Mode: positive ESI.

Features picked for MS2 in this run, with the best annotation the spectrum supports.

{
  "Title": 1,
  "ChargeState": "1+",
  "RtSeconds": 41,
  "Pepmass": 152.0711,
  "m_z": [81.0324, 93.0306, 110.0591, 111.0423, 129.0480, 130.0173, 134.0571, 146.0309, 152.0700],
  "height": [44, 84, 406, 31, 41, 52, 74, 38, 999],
  "ion": ["C5H5O+ (loss of C3H5NO)", "", "C6H8NO+ (loss of C2H2O)", "", "", "", "", "", "C8H10NO2+ (precursor)"]
}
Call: Ion C8H10NO2+, likely [M+H]+ of C8H9NO2; structure open. (p = 0.95).
Ranked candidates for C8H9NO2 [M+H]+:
Acetaminophen, CC(=O)Nc1ccc(O)cc1: 0.47
3-Acetamidophenol, CC(=O)Nc1cccc(O)c1: 0.07
other: 0.46

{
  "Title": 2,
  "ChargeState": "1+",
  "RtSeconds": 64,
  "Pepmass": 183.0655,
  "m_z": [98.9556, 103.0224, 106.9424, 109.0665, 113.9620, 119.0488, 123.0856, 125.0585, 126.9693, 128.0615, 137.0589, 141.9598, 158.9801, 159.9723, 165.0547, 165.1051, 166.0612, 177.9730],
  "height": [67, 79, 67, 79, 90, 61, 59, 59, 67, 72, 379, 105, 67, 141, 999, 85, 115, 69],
  "ion": ["", "", "", "", "", "C8H7O+ (loss of CH2O2 + H2O)", "", "C7H9O2+ (loss of C2H2O2)", "", "", "C8H9O2+ (loss of CH2O2)", "", "", "", "C9H9O3+ (loss of H2O)", "", "C9H10O3+•", ""]
}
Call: Ion C9H11O4+, likely [M+H]+ of C9H10O4; structure open. (p = 0.94).
Ranked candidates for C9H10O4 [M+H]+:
3,5-Dihydroxyphenylpropionoic acid, O=C(O)CCc1cc(O)cc(O)c1: 0.30
Dihydrocaffeic acid, O=C(O)CCc1ccc(O)c(O)c1: 0.05
other: 0.65

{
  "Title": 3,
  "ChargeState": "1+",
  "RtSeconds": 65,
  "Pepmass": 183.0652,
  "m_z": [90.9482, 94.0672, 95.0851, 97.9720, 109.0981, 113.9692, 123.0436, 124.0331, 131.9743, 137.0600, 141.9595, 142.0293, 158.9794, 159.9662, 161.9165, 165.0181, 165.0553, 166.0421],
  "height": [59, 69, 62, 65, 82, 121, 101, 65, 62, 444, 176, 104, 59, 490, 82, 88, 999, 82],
  "ion": ["", "", "C7H11+ (loss of C2O4)", "", "", "", "C7H7O2+ (loss of C2H4O2)", "", "", "C8H9O2+ (loss of CH2O2)", "", "", "", "", "", "", "C9H9O3+ (loss of H2O)", ""]
}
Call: Composition C9H11O4+; not identified further. (p = 0.91).
Ranked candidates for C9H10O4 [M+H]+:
3,5-Dihydroxyphenylpropionoic acid, O=C(O)CCc1cc(O)cc(O)c1: 0.38
Dihydrocaffeic acid, O=C(O)CCc1ccc(O)c(O)c1: 0.13
other: 0.49

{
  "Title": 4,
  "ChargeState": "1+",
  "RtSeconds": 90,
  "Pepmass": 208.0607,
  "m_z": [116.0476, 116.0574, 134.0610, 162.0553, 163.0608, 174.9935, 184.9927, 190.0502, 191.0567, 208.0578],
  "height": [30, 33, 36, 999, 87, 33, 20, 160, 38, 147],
  "ion": ["", "", "", "C9H8NO2+ (loss of CH2O2)", "", "", "", "C10H8NO3+ (loss of H2O)", "", "C10H10NO4+ (precursor)"]
}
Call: Ion C10H10NO4+, likely [M+H]+ of C10H9NO4; structure open. (p = 0.97).
Ranked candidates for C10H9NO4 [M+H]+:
2-(6-hydroxy-2-oxo-1,3-dihydroindol-3-yl)acetic acid, O=C(O)CC1C(=O)Nc2cc(O)ccc21: 0.08
2-(7-hydroxy-2-oxo-1,3-dihydroindol-3-yl)acetic acid, O=C(O)CC1C(=O)Nc2c(O)cccc21: 0.07
2-(5-hydroxy-2-oxo-1,3-dihydroindol-3-yl)acetic acid, O=C(O)CC1C(=O)Nc2ccc(O)cc21 (in silico): 0.05
other: 0.80

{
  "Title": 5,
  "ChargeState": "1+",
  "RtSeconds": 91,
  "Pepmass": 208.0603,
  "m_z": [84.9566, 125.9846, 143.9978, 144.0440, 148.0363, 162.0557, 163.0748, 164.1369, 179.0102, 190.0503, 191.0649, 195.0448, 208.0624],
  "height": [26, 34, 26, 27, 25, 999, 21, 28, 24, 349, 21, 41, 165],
  "ion": ["", "", "", "", "", "C9H8NO2+ (loss of CH2O2)", "", "", "", "C10H8NO3+ (loss of H2O)", "", "", "C10H10NO4+ (precursor)"]
}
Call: Ion C10H10NO4+, likely [M+H]+ of C10H9NO4; structure open. (p = 0.96).
Ranked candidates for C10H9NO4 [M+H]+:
2-(6-hydroxy-2-oxo-1,3-dihydroindol-3-yl)acetic acid, O=C(O)CC1C(=O)Nc2cc(O)ccc21: 0.08
2-(7-hydroxy-2-oxo-1,3-dihydroindol-3-yl)acetic acid, O=C(O)CC1C(=O)Nc2c(O)cccc21: 0.07
2-(5-hydroxy-2-oxo-1,3-dihydroindol-3-yl)acetic acid, O=C(O)CC1C(=O)Nc2ccc(O)cc21 (in silico): 0.05
other: 0.80

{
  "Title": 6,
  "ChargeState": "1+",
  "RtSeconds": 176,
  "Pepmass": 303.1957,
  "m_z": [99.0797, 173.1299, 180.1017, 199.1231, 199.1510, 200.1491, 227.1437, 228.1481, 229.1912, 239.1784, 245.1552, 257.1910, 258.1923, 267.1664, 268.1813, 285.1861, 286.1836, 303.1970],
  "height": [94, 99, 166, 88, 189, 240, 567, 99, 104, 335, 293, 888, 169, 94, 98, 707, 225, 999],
  "ion": ["C6H11O+", "", "", "", "", "", "C16H19O+ (loss of C3H8O2)", "", "", "C18H23+ (loss of CH2O2 + H2O)", "", "C18H25O+ (loss of CH2O2)", "", "", "C19H24O+•", "C19H25O2+ (loss of H2O)", "", "C19H27O3+ (precursor)"]
}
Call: Composition C19H27O3+; not identified further. (p = 1.00)

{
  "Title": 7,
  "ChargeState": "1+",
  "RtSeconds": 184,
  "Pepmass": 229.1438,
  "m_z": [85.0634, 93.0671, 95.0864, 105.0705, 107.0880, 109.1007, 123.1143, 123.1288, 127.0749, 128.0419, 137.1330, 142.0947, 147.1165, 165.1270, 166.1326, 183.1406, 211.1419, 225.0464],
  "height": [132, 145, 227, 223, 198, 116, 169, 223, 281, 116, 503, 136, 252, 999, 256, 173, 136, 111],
  "ion": ["", "", "C7H11+", "C8H9+", "", "C8H13+", "", "", "C7H11O2+", "", "C10H17+ (loss of C2H4O4)", "", "C11H15+ (loss of CH6O4)", "C11H17O+ (loss of CH2O2 + H2O)", "", "", "", ""]
}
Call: Composition C12H21O4+; not identified further. (p = 0.98)

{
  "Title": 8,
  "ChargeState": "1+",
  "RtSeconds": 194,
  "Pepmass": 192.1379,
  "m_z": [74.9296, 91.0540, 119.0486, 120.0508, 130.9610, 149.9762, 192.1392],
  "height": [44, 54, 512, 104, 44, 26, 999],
  "ion": ["", "C7H7+", "C8H7O+ (loss of C4H11N)", "", "", "", "C12H18NO+ (precursor)"]
}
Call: Composition C12H18NO+; not identified further. (p = 1.00)
